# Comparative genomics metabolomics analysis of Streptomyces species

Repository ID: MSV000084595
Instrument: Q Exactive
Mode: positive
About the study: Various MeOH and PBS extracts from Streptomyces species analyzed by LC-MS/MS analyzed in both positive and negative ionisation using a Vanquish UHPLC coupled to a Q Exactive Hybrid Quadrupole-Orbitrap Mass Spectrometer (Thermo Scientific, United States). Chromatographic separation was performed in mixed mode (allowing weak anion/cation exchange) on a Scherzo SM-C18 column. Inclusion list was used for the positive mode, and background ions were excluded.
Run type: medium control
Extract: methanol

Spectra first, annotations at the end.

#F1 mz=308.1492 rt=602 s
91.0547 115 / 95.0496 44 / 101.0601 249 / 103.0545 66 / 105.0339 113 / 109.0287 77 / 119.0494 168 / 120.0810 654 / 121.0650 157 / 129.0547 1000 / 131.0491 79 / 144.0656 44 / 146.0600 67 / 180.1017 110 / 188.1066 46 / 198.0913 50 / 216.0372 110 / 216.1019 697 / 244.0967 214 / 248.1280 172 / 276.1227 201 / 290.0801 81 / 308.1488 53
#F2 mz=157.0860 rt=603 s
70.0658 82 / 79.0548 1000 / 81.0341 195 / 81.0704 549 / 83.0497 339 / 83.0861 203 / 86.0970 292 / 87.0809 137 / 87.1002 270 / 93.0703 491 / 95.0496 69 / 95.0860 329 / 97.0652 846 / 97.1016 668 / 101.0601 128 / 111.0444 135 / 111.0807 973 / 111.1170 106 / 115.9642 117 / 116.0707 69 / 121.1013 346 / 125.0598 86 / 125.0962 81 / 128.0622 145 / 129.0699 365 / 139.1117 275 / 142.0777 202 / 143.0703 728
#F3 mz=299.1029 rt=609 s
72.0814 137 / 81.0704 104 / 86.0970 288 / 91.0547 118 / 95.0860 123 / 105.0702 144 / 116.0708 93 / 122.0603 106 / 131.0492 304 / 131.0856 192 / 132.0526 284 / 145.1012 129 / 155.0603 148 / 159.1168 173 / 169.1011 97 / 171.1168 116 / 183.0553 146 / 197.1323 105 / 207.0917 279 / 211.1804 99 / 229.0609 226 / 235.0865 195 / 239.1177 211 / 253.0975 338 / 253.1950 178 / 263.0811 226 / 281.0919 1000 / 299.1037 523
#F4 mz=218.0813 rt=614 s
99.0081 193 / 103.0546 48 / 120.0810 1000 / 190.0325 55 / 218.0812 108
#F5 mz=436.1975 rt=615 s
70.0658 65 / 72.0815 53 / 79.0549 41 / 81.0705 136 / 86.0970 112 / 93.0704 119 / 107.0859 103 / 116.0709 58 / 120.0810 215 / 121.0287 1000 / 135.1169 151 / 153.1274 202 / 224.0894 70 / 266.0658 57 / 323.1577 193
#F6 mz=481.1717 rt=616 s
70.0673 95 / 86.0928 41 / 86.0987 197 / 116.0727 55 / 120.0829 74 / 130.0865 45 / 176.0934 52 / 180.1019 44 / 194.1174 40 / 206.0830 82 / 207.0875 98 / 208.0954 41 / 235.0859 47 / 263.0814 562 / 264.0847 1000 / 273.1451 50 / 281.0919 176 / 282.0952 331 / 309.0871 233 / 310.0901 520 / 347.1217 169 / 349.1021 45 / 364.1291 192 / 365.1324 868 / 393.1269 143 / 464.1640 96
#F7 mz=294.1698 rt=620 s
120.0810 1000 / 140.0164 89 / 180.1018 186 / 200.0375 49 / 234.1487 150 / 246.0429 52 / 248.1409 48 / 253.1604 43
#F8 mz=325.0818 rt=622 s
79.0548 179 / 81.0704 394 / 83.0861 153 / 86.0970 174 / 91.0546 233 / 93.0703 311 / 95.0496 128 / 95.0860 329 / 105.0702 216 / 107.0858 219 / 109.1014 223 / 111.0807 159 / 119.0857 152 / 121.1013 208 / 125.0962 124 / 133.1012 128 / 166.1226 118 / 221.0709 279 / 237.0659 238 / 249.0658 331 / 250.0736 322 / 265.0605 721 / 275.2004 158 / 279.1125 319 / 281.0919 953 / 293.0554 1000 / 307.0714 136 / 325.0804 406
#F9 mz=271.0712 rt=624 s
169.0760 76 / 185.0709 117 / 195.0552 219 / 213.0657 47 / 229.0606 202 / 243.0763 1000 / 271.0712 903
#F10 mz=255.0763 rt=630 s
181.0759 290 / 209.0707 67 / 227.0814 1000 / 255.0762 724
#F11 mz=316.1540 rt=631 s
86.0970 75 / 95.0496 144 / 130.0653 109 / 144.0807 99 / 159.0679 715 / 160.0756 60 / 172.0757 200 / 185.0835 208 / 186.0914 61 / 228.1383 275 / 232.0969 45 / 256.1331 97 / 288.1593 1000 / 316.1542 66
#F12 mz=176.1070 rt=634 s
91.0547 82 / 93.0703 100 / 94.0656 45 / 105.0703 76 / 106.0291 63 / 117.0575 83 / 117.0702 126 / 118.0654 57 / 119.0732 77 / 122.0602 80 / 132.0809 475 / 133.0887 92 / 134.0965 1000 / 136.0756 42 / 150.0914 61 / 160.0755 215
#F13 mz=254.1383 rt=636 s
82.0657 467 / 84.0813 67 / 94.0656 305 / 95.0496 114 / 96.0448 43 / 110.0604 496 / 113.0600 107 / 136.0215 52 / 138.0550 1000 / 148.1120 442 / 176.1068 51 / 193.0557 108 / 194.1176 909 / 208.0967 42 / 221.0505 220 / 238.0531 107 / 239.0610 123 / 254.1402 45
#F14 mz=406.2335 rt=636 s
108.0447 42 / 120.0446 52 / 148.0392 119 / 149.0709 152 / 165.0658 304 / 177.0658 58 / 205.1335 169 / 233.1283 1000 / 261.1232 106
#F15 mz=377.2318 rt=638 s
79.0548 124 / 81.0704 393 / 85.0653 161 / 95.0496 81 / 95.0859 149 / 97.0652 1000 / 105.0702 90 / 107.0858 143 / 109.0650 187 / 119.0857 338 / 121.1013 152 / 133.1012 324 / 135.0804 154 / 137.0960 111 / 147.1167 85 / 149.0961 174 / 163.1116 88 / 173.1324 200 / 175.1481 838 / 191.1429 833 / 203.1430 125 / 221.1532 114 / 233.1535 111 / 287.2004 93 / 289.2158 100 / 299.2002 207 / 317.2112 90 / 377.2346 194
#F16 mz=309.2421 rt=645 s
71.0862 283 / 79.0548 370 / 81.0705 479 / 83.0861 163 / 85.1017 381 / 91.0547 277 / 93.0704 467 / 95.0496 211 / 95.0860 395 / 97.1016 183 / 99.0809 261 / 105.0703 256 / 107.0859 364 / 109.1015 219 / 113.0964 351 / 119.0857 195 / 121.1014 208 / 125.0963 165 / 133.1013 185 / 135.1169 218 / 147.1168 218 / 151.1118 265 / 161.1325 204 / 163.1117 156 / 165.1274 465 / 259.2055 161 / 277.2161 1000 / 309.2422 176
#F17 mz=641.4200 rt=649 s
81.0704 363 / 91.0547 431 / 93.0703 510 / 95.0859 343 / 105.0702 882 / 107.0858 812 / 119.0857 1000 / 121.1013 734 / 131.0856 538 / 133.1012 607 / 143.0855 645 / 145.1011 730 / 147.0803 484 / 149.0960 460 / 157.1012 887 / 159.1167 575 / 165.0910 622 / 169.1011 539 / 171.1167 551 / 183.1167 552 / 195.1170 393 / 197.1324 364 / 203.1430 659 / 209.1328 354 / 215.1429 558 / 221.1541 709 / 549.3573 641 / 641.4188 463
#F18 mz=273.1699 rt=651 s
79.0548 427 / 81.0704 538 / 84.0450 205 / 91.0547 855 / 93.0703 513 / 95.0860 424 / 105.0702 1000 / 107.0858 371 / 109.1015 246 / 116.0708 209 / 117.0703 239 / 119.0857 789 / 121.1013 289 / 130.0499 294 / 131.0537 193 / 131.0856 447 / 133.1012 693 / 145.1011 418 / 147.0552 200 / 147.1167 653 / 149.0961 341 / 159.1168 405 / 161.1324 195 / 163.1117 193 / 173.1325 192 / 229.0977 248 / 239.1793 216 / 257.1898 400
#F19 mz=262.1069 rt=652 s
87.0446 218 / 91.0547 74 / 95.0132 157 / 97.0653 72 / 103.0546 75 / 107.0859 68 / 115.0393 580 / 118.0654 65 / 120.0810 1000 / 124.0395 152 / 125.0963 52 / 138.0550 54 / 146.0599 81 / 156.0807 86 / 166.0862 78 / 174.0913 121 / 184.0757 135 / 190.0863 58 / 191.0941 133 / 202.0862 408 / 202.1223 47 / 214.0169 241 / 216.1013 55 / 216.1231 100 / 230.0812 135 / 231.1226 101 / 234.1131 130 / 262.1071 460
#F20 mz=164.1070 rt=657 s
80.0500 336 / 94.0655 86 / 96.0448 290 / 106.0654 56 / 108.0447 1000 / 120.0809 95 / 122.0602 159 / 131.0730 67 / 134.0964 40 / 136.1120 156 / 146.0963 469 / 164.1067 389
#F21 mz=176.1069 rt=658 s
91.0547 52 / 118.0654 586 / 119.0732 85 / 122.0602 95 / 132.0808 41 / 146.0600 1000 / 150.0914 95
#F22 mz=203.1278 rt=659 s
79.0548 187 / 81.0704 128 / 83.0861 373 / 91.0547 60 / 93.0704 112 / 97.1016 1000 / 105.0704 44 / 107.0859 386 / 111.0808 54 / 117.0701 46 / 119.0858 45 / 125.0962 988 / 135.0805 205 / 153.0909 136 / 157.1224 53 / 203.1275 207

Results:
F1 (308.1492): C16H22NO5+; most likely C16H21NO5 as [M+H]+. No structure assigned. Estimated probability 0.95.
Chance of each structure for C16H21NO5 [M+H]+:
COC(=O)CCCC(=O)NC(Cc1ccccc1)C(=O)OC (in silico) (0.13)
COC(=O)C(Cc1ccccc1)NC(=O)CCCCC(=O)O (0.03)
none of these (0.84)
F2 (157.0860): The ion is best explained as C8H13O3+.
F3 (299.1029): Best ion formula, uncertain: C16H15N2O4+.
Chance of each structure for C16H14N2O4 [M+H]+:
amlexanox, CC(C)c1ccc2oc3nc(N)c(C(=O)O)cc3c(=O)c2c1 (0.20)
none of these (0.80)
F4 (218.0813): The ion is C12H12NO3+.
F5 (436.1975): The ion is C22H30NO8+. Estimated probability 0.95.
F6 (481.1717): No confident match or formula.
F7 (294.1698): The ion is C16H24NO4+. Likely class: Carboxylic acids and derivatives.
F8 (325.0818): Best ion formula, uncertain: C17H13N2O5+.
F9 (271.0712): C14H11N2O4+; most likely C14H10N2O4 as [M+H]+. No structure assigned.
Chance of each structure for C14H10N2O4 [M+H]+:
O=C(O)c1cc2c([nH]c3ccccc32)c(C(=O)CO)n1 (in silico) (0.21)
none of these (0.79)
F10 (255.0763): C14H11N2O3+; most likely C14H10N2O3 as [M+H]+. No structure assigned. Estimated probability 1.00.
Chance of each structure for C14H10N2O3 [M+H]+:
9H-Pyrido(3,4-b)indole-3-carboxylic acid, 1-acetyl-, CC(=O)c1nc(C(=O)O)cc2c1[nH]c1ccccc12 (0.15)
O=C(O)c1cc2c([nH]c3ccccc32)c(C=CO)n1 (in silico) (0.05)
5-methyl-4-oxo-1H-1,10-phenanthroline-2-carboxylic acid, Cc1cc2cccnc2c2[nH]c(C(=O)O)cc(=O)c12 (0.03)
none of these (0.77)
F11 (316.1540): The ion is C18H22NO4+. Estimated probability 0.98.
F12 (176.1070): The ion is C11H14NO+. Estimated probability 1.00.
F13 (254.1383): C13H20NO4+; most likely C13H19NO4 as [M+H]+. No structure assigned. Estimated probability 0.91.
F14 (406.2335): Formula only (level 4): C21H31N3O5, [M+H]+.
F15 (377.2318): The ion is C22H33O5+.
F16 (309.2421): Level 3: related to FA 18:3;O, with +CH2 (+14.0157 Da). Likely C19H32O3, observed as [M+H]+. Suggests one more CH2 (methylated form or homolog). The formula is firmer than the structure.
F17 (641.4200): The ion is C42H57O5+.
F18 (273.1699): C14H25O5+; most likely C14H24O5 as [M+H]+. No structure assigned. Estimated probability 0.93.
F19 (262.1069): The ion is C14H16NO4+. Estimated probability 1.00.
F20 (164.1070): The ion is C10H14NO+.
Chance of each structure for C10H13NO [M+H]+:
1-(3-methylbut-2-enyl)pyrrole-2-carbaldehyde, CC(C)=CCn1cccc1C=O (0.36)
none of these (0.64)
F21 (176.1069): The ion is C11H14NO+.
F22 (203.1278): The ion is C10H19O4+. Possibly formed in the source.
